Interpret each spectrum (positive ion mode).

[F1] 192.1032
DOMINANT [25-100%] at m/z 128.050 [C9H6N+ (loss of C2H8O2)]	146.060 [C9H8NO+ (loss of C2H6O)]	192.103 [precursor].
INTERMEDIATE [5-25%] at m/z 104.048 [C7H6N+ (loss of C4H8O2)]	106.067 [C7H8N+ (loss of C4H6O2)]	108.079	129.052	132.045 [C8H6NO+ (loss of C3H8O)]	132.079 [C9H10N+ (loss of C2H4O2)]	134.060 [C8H8NO+ (loss of C3H6O)]	147.064	150.092 [C9H12NO+ (loss of C2H2O)]	181.073.
MINOR [0-5%] at m/z 118.065 [C8H8N+ (loss of C3H6O2)].
-> Ion formula C11H14NO2+; adduct and structure open. Confidence 0.99. RT 3.3 min.

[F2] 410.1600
DOMINANT [25-100%] at m/z 392.150 [C23H22NO5+ (loss of H2O)]	410.161 [precursor].
INTERMEDIATE [5-25%] at m/z 254.082 [C15H12NO3+]	259.086	272.093 [C15H14NO4+]	273.100	285.098	288.122 [C16H18NO4+]	374.138 [C23H20NO4+ (loss of 2 H2O)]	375.143	393.151.
MINOR [0-5%] at m/z 150.057	242.083	267.088.
-> Ion C23H24NO6+, likely [M+H]+ of C23H23NO6; structure open. Confidence 0.91. RT 3.4 min.

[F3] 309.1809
DOMINANT [25-100%] at m/z 126.091 [C7H12NO+]	138.090 [C8H12NO+]	166.087 [C9H12NO2+]	291.170 [C16H23N2O3+ (loss of H2O)].
INTERMEDIATE [5-25%] at m/z 107.049 [C7H7O+]	123.042 [C7H7O2+]	139.094	146.059 [C9H8NO+]	152.069 [C8H10NO2+]	177.056 [C10H9O3+]	193.098 [C10H13N2O2+]	204.104	249.164	263.176 [C15H23N2O2+ (loss of CH2O2)].
-> Formula only (level 4): C16H24N2O4, [M+H]+. RT 3.4 min.

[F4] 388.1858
DOMINANT [25-100%] at m/z 133.064 [C9H9O+]	191.070 [C11H11O3+]	388.185 [precursor].
INTERMEDIATE [5-25%] at m/z 107.049 [C7H7O+]	112.085	163.075 [C10H11O2+]	173.060 [C11H9O2+]	179.070 [C10H11O3+]	192.073	233.088	305.118	353.149 [C20H21N2O4+ (loss of H2O + NH3)]	370.176 [C20H24N3O4+ (loss of H2O)]	371.158 [C20H23N2O5+ (loss of NH3)].
-> Ion C20H26N3O5+, likely [M+H]+ of C20H25N3O5; structure open. Confidence 0.81. RT 3.5 min.

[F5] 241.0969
DOMINANT [25-100%] at m/z 154.065 [C11H8N+ (loss of C3H5NO2)]	181.076 [C12H9N2+ (loss of C2H4O2)]	199.086 [C12H11N2O+ (loss of C2H2O)].
INTERMEDIATE [5-25%] at m/z 155.065	172.085	182.079	200.088.
MINOR [0-5%] at m/z 170.071	180.068	180.100	198.066	209.071 [C13H9N2O+ (loss of CH4O)]	216.074	227.082 [C13H11N2O2+ (loss of CH2)].
-> Ion C14H13N2O2+, likely [M+H]+ of C14H12N2O2; structure open. Confidence 0.97. RT 3.5 min.

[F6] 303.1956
DOMINANT [25-100%] at m/z 117.070 [C9H9+]	131.084 [C10H11+]	133.101 [C10H13+]	141.070 [C11H9+]	143.087	145.099	157.101 [C12H13+]	159.117 [C12H15+]	183.116 [C14H15+]	199.148 [C15H19+]	229.193 [C17H25+ (loss of C2H2O3)]	239.178 [C18H23+ (loss of CH2O2 + H2O)]	257.190 [C18H25O+ (loss of CH2O2)]	285.184 [C19H25O2+ (loss of H2O)].
-> Ion formula C19H27O3+; adduct and structure open. Confidence 1.00. RT 4.1 min.

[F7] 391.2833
DOMINANT [25-100%] at m/z 199.146 [C15H19+]	213.165 [C16H21+]	355.263 [C24H35O2+ (loss of 2 H2O)].
INTERMEDIATE [5-25%] at m/z 119.085 [C9H11+]	121.101 [C9H13+]	135.118 [C10H15+]	145.100 [C11H13+]	159.116 [C12H15+]	161.129	173.134 [C13H17+]	185.130 [C14H17+]	247.168 [C16H23O2+]	337.247	356.265.
-> Ion formula C24H39O4+; adduct and structure open. Confidence 1.00. RT 4.1 min.

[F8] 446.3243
DOMINANT [25-100%] at m/z 156.101 [C8H14NO2+]	161.132 [C12H17+]	255.210 [C19H27+]	271.203 [C19H27O+]	273.220 [C19H29O+]	428.314 [C27H42NO3+ (loss of H2O)]	429.315	430.329.
INTERMEDIATE [5-25%] at m/z 128.069 [C6H10NO2+]	162.136	272.206	274.223	431.333	446.324 [precursor].
-> Ion formula C27H44NO4+; adduct and structure open. Class: Steroids and steroid derivatives. Confidence 1.00. RT 4.2 min.

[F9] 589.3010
DOMINANT [25-100%] at m/z 299.139 [C17H19N2O3+]	466.232 [C26H32N3O5+].
INTERMEDIATE [5-25%] at m/z 271.096	289.103 [C23H13+]	297.121	300.138 [C21H18NO+]	329.146	391.192	464.216 [C26H30N3O5+]	465.220 [C30H29N2O3+]	467.236	589.300 [precursor].
MINOR [0-5%] at m/z 177.049 [C5H9N2O5+]	273.124 [C15H17N2O3+].
-> Ion C33H41N4O6+, likely [M+H]+ of C33H40N4O6; structure open. Class: Tetrapyrroles and derivatives. Confidence 0.91. RT 4.3 min.
Possible structures for C33H40N4O6 [M+H]+ (probability): CC=C1C(=CC2=NC(=Cc3[nH]c(CC4NC(=O)C(CC)=C4C)c(C)c3CCC(=O)O)C(CCC(=O)O)=C2C)NC(=O)C1C (in silico) (12%) | other (88%)

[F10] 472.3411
DOMINANT [25-100%] at m/z 135.078	149.096 [C10H13O+]	161.133 [C12H17+]	255.211 [C19H27+]	273.221 [C19H29O+]	412.319 [C27H42NO2+ (loss of C2H4O2)].
INTERMEDIATE [5-25%] at m/z 109.100 [C8H13+]	135.117 [C10H15+]	147.081 [C10H11O+]	159.118 [C12H15+]	173.131 [C13H17+]	274.225	395.294 [C27H39O2+ (loss of C2H7NO2)]	443.314 [C28H43O4+ (loss of CH3N)].
-> Ion formula C29H46NO4+; adduct and structure open. Confidence 0.95. RT 4.3 min.

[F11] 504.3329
DOMINANT [25-100%] at m/z 161.134	255.213 [C19H27+]	273.222 [C19H29O+]	274.226	444.310 [C27H42NO4+ (loss of C2H4O2)]	445.313	504.332 [precursor].
INTERMEDIATE [5-25%] at m/z 149.096 [C10H13O+]	159.116 [C12H15+]	193.086 [C11H13O3+]	196.097 [C10H14NO3+]	415.283 [C26H39O4+ (loss of C3H7NO2)]	426.304 [C27H40NO3+ (loss of C2H6O3)]	427.294.
-> Ion C29H46NO6+, likely [M+H]+ of C29H45NO6; structure open. Confidence 0.91. RT 4.7 min.
Possible structures for C29H45NO6 [M+H]+ (probability): CC(=O)OC1CC(C(=O)O)CNC12OC1CC3C4CCC5CC(O)CCC5(C)C4CCC3(C)C1C2C (in silico) (11%) | other (89%)

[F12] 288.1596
DOMINANT [25-100%] at m/z 137.060 [C8H9O2+]	171.043 [C11H7O2+]	203.070 [C12H11O3+ (loss of C5H11N)].
INTERMEDIATE [5-25%] at m/z 115.053 [C9H7+]	122.037	143.049 [C10H7O+]	152.105 [C9H14NO+]	160.052	161.059 [C10H9O2+]	162.063	175.076 [C11H11O2+]	188.047	204.074	288.160 [precursor].
-> Ion formula C17H22NO3+; adduct and structure open. Class: Phenols. Confidence 1.00. RT 4.7 min.

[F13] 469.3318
DOMINANT [25-100%] at m/z 105.068 [C8H9+]	107.084 [C8H11+]	119.085 [C9H11+]	131.085 [C10H11+]	133.102 [C10H13+]	147.116 [C11H15+]	173.132 [C13H17+]	185.133 [C14H17+]	187.149 [C14H19+]	199.147 [C15H19+]	201.164 [C15H21+]	203.143 [C14H19O+]	219.176 [C15H23O+]	405.313 [C29H41O+ (loss of CH2O2 + H2O)].
-> Ion C30H45O4+, likely [M+H]+ of C30H44O4; structure open. Confidence 0.71. RT 4.8 min.

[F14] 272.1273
DOMINANT [25-100%] at m/z 115.053 [C9H7+]	135.043 [C8H7O2+]	143.049 [C10H7O+]	201.054 [C12H9O3+ (piece *C(=O)C=CC=Cc1ccc2c(c1)OCO2)].
INTERMEDIATE [5-25%] at m/z 103.054 [C8H7+]	136.048	159.044 [C10H7O2+]	171.044 [C11H7O2+]	173.059 [C11H9O2+ (piece *C=CC=Cc1ccc2c(c1)OCO2)]	202.057	272.128 [precursor].
MINOR [0-5%] at m/z 116.054	137.085	144.052.
-> Neutral formula C16H17NO3 ([M+H]+); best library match Piperyline, SMILES O=C(C=CC=Cc1ccc2c(c1)OCO2)N1CCCC1. RT 5.1 min.

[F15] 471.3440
DOMINANT [25-100%] at m/z 119.084	145.099 [C11H13+]	147.120	159.114	161.130	173.131 [C13H17+]	175.147 [C13H19+]	177.163 [C13H21+]	187.147 [C14H19+]	201.163 [C15H21+]	203.178 [C15H23+]	205.158 [C14H21O+]	407.327 [C29H43O+ (loss of CH2O2 + H2O)]	453.333 [C30H45O3+ (loss of H2O)].
-> Ion formula C30H47O4+; adduct and structure open. Class: Prenol lipids. Confidence 1.00. RT 5.1 min.
Possible structures (probability): euscaphic acid, CC1CCC2(C(=O)O)CCC3(C)C(=CCC4C5(C)CC(O)C(O)C(C)(C)C5CCC43C)C2C1(C)O as [M+H-H2O]+ (30%) | Goreishic acid I, CC1=C2C3=CCC4C5(C)CC(O)C(O)C(C)(C)C5CCC4(C)C3(C)CCC2(C(=O)O)CCC1C as [M+H]+ (4%) | 3-Oxopomolic acid, CC1CCC2(C(=O)O)CCC3(C)C(=CCC4C5(C)CCC(=O)C(C)(C)C5CCC43C)C2C1(C)O as [M+H]+ (3%) | other (63%)

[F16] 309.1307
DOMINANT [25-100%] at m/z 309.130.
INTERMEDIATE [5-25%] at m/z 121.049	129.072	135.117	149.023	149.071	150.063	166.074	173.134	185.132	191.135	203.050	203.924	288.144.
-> Not annotated. RT 5.1 min.

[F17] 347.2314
DOMINANT [25-100%] at m/z 130.064 [C9H8N+]	149.070 [C8H9N2O+]	175.086 [C10H11N2O+]	192.064 [C10H10NO3+]	218.080 [C12H12NO3+]	221.090 [C11H13N2O3+]	287.210 [C18H27N2O+ (loss of C2H4O2)]	347.231 [precursor].
INTERMEDIATE [5-25%] at m/z 158.061 [C10H8NO+]	159.067	161.069 [C9H9N2O+]	244.203	270.182	330.206 [C20H28NO3+ (loss of NH3)].
-> Ion C20H31N2O3+, likely [M+H]+ of C20H30N2O3; structure open. Confidence 0.89. RT 5.2 min.

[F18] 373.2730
DOMINANT [25-100%] at m/z 100.972	119.085 [C9H11+]	135.115 [C10H15+]	145.098	147.116 [C11H15+]	159.117 [C12H15+]	161.132 [C12H17+]	163.149 [C12H19+]	187.149 [C14H19+]	199.150 [C15H19+]	201.161	215.178 [C16H23+]	327.271	355.264 [C24H35O2+ (loss of H2O)].
-> Ion formula C24H37O3+; adduct and structure open. Class: Steroids and steroid derivatives. Confidence 0.99. RT 5.4 min.

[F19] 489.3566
DOMINANT [25-100%] at m/z 163.112 [C11H15O+]	175.147 [C13H19+]	177.163 [C13H21+]	187.148 [C14H19+]	189.163 [C14H21+]	201.164 [C15H21+]	205.158 [C14H21O+]	207.173 [C14H23O+]	219.175 [C15H23O+]	407.329 [C29H43O+ (loss of CH6O4)].
INTERMEDIATE [5-25%] at m/z 161.133 [C12H17+]	173.133 [C13H17+]	408.329	453.335.
-> Level 3: C30H48O5 | [M+H]+ | euscaphic acid or isomer | CC1CCC2(C(=O)O)CCC3(C)C(=CCC4C5(C)CC(O)C(O)C(C)(C)C5CCC43C)C2C1(C)O The spectrum does not separate it from arjunic acid (CC1(C)CCC2(C(=O)O)CCC3(C)C(=CCC4C5(C)CC(O)C(O)C(C)(C)C5CCC43C)C2C1O). Class: Lipids and lipid-like molecules > Prenol lipids. RT 5.5 min.

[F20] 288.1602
DOMINANT [25-100%] at m/z 135.044 [C8H7O2+]	138.091 [C8H12NO+]	288.160 [precursor].
INTERMEDIATE [5-25%] at m/z 136.047	161.060 [C10H9O2+].
MINOR [0-5%] at m/z 91.067	104.060	117.073	131.047	138.128	139.091	152.108 [C9H14NO+]	153.117	205.089.
-> Level 3: C17H21NO3 | [M+H]+ | Piperanine or isomer | O=C(C=CCCc1ccc2c(c1)OCO2)N1CCCCC1. (Organoheterocyclic compounds / Benzodioxoles). RT 5.6 min.

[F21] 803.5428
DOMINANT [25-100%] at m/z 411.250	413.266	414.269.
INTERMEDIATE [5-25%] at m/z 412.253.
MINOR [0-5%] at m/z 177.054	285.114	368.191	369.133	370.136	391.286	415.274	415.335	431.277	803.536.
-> Ion formula C48H76NaO8+; adduct and structure open. Class: Steroids and steroid derivatives. Confidence 1.00. RT 5.9 min.

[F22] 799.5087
DOMINANT [25-100%] at m/z 411.249	412.251.
INTERMEDIATE [5-25%] at m/z 413.264 [C24H38NaO4+].
MINOR [0-5%] at m/z 177.054	369.134	372.261	389.263	391.122	391.286	414.269	429.256	446.227	447.247	797.351.
-> Ion formula probably C48H72NaO8+. Class: Steroids and steroid derivatives. Confidence 0.81. RT 5.9 min.

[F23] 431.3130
DOMINANT [25-100%] at m/z 105.068 [C8H9+]	109.100 [C8H13+]	133.068	133.098	143.082	145.101 [C11H13+]	151.075 [C9H11O2+]	161.133 [C12H17+]	169.100 [C13H13+]	197.134 [C15H17+]	199.146 [C15H19+]	377.280 [C27H37O+ (loss of 3 H2O)]	395.293 [C27H39O2+ (loss of 2 H2O)]	413.302 [C27H41O3+ (loss of H2O)].
-> The ion is best explained as C27H43O4+. RT 6.0 min.

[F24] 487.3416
DOMINANT [25-100%] at m/z 487.342 [precursor].
INTERMEDIATE [5-25%] at m/z 147.117 [C11H15+]	161.129	175.151	187.147 [C14H19+]	189.163 [C14H21+]	190.170	201.163 [C15H21+]	202.169	205.160 [C14H21O+]	215.143 [C15H19O+]	405.318 [C29H41O+ (loss of CH6O4)]	423.325 [C29H43O2+ (loss of CH2O2 + H2O)]	441.336 [C29H45O3+ (loss of CH2O2)].
-> Ion formula C30H47O5+; adduct and structure open. Confidence 0.98. RT 6.0 min.

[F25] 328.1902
DOMINANT [25-100%] at m/z 103.053 [C8H7+]	131.048 [C9H7O+].
INTERMEDIATE [5-25%] at m/z 132.052	135.044 [C8H7O2+]	152.107 [C9H14NO+]	157.062	161.059 [C10H9O2+]	167.131	328.190 [precursor].
MINOR [0-5%] at m/z 104.059	109.097	135.117	147.114	163.074.
-> Ion formula C20H26NO3+; adduct and structure open. Class: Benzodioxoles. Confidence 1.00. RT 7.0 min.

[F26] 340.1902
DOMINANT [25-100%] at m/z 103.052	112.074 [C6H10NO+]	131.049 [C9H7O+]	138.091 [C8H12NO+]	164.107 [C10H14NO+]	179.130	340.189 [precursor].
INTERMEDIATE [5-25%] at m/z 113.079	132.052	139.091	151.099	161.059 [C10H9O2+]	162.127 [C11H16N+]	165.110.
-> Ion formula C21H26NO3+; adduct and structure open. Class: Benzodioxoles. Confidence 0.98. RT 7.2 min.

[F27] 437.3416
DOMINANT [25-100%] at m/z 119.084 [C9H11+]	133.101 [C10H13+]	134.106	135.117 [C10H15+]	145.100 [C11H13+]	147.117 [C11H15+]	149.134	161.133 [C12H17+]	189.164 [C14H21+]	201.164 [C15H21+]	203.180 [C15H23+]	391.334 [C29H43+ (loss of CH2O2)]	423.213	437.344 [precursor].
-> Ion formula C30H45O2+; adduct and structure open. Class: Prenol lipids. Confidence 1.00. RT 7.4 min.

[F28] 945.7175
DOMINANT [25-100%] at m/z 203.180 [C15H23+]	205.159 [C14H21O+]	409.346 [C29H45O+]	410.348	427.357 [C29H47O2+].
INTERMEDIATE [5-25%] at m/z 177.163 [C13H21+]	189.164 [C14H21+]	206.163	207.174 [C14H23O+]	249.185 [C16H25O2+]	411.354	428.362	437.340 [C30H45O2+]	455.353 [C30H47O3+].
-> Ion formula C60H97O8+; adduct and structure open. Class: Prenol lipids. Confidence 0.97. RT 7.4 min.
Possible structures for C30H48O4 [2M+H]+ (probability): Maslinic acid, CC1(C)CCC2(C(=O)O)CCC3(C)C(=CCC4C5(C)CC(O)C(O)C(C)(C)C5CCC43C)C2C1 (30%) | Corosolic acid, CC1CCC2(C(=O)O)CCC3(C)C(=CCC4C5(C)CC(O)C(O)C(C)(C)C5CCC43C)C2C1C (24%) | other (46%)

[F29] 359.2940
DOMINANT [25-100%] at m/z 105.069 [C8H9+]	107.085 [C8H11+]	109.099	119.084 [C9H11+]	121.100 [C9H13+]	135.117 [C10H15+]	136.121	147.116 [C11H15+]	149.132 [C11H17+]	151.111 [C10H15O+]	159.114	177.164 [C13H21+]	195.139 [C12H19O2+]	249.185 [C16H25O2+].
-> Ion formula C24H39O2+; adduct and structure open. Class: Steroids and steroid derivatives. Confidence 1.00. RT 7.5 min.

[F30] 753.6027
DOMINANT [25-100%] at m/z 359.295 [C24H39O2+].
INTERMEDIATE [5-25%] at m/z 135.117 [C10H15+]	149.133 [C11H17+]	163.149 [C12H19+]	177.164 [C13H21+]	195.138 [C12H19O2+]	209.154 [C13H21O2+]	249.186 [C16H25O2+]	263.202 [C17H27O2+]	323.274 [C24H35+]	341.284 [C24H37O+]	342.287	360.297.
MINOR [0-5%] at m/z 235.170 [C15H23O2+].
-> Ion formula C48H81O6+; adduct and structure open. Confidence 1.00. RT 7.7 min.

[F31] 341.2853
DOMINANT [25-100%] at m/z 109.099 [C8H13+]	147.117 [C11H15+]	159.117 [C12H15+]	185.137	187.149 [C14H19+]	213.164 [C16H21+]	227.180 [C17H23+]	229.196 [C17H25+]	239.134	241.196 [C18H25+]	275.153	323.274 [C24H35+ (loss of H2O)]	324.278	341.286 [precursor].
-> Ion formula C24H37O+; adduct and structure open. Class: Steroids and steroid derivatives. Confidence 1.00. RT 7.8 min.

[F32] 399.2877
DOMINANT [25-100%] at m/z 107.084	109.100	119.085 [C9H11+]	121.101 [C9H13+]	135.117 [C10H15+]	147.116 [C11H15+]	149.132 [C11H17+]	161.132 [C12H17+]	163.148 [C12H19+]	195.138 [C12H19O2+]	201.186	203.178	323.274 [C24H35+ (loss of H5NaO3)]	359.294.
-> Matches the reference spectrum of Lithocholic acid. Formula C24H40O3, ion [M+Na]+, structure CC(CCC(=O)O)C1CCC2C3CCC4CC(O)CCC4(C)C3CCC12C. Class: Lipids and lipid-like molecules / Steroids and steroid derivatives. RT 7.8 min.

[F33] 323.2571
DOMINANT [25-100%] at m/z 97.063	97.100 [C7H13+]	107.084 [C8H11+]	109.100 [C8H13+]	111.115 [C8H15+]	121.101 [C9H13+]	135.117 [C10H15+]	149.132 [C11H17+]	153.126 [C10H17O+]	163.147 [C12H19+]	177.165 [C13H21+]	247.243 [C18H31+ (loss of C2H4O3)]	265.254 [C18H33O+ (loss of C2H2O2)]	323.258 [precursor].
-> Ion formula probably C20H35O3+. Confidence 0.80. RT 8.1 min.

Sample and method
Organism or sample type: Homo sapiens
Instrument: maXis
Study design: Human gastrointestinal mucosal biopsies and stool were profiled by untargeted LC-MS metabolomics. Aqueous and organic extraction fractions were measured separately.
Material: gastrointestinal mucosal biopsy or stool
Method: organic extract, maXis
Title: Human dataset
MassIVE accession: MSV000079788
